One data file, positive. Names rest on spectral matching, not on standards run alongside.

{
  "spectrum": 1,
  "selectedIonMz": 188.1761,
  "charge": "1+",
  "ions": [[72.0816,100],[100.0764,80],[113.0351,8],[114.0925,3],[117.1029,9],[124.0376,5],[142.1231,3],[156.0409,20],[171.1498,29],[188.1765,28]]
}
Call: C9H22N3O+; most likely C9H21N3O as [M+H]+. No structure assigned. Eluted at 21 s.
Possible structures for C9H21N3O [M+H]+ (probability): N1-Acetylspermidine, CC(=O)NCCCNCCCCN: 0.22 | 5-amino-N-(4-aminobutyl)pentanamide, NCCCCNC(=O)CCCCN: 0.15 | other: 0.63

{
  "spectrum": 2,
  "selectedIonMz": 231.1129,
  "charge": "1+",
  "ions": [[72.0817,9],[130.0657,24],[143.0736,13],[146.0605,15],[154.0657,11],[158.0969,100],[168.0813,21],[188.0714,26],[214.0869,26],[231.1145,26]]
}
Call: C13H14N2O2, seen as [M+H]+. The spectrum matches Tetrahydroharman-3-carboxylic acid, CC1NC(C(=O)O)Cc2c1[nH]c1ccccc21 (MSI level 2). Eluted at 132 s.

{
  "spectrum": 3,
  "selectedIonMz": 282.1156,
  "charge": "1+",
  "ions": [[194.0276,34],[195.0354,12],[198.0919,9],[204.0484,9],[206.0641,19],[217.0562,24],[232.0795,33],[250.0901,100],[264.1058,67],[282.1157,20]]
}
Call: Best ion formula, uncertain: C14H20NO3S+. Eluted at 159 s.

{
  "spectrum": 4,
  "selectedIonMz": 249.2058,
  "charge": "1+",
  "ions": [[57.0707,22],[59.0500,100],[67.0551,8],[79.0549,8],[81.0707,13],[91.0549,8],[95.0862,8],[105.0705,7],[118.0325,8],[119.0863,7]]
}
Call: C13H29O4+; most likely C13H28O4 as [M+H]+. No structure assigned. Eluted at 165 s.
Possible structures for C13H28O4 [M+H]+ (probability): 2-[2-(2-butoxypropoxy)propoxy]propan-1-ol, CCCCOC(C)COC(C)COC(C)CO: 0.06 | 3-[3-(3-butoxypropoxy)propoxy]propan-1-ol, CCCCOCCCOCCCOCCCO: 0.06 | other: 0.88

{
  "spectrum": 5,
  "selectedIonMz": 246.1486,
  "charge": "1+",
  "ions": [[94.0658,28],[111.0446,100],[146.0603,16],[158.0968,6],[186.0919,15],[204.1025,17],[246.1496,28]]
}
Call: C15H20NO2+; most likely C15H19NO2 as [M+H]+. No structure assigned. Eluted at 174 s.

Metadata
Organism: Mus musculus
Acquired on: Q Exactive Plus
Sample metadata: treatment: influenza A virus infection; method: C8 reverse phase, positive polarity, ddMS2, Q Exactive Plus; material: lung tissue; extract: methanol-water then dichloromethane-methanol; health: influenza; latitude and longitude as deposited: 35.19 N, 97.44 W
Dataset: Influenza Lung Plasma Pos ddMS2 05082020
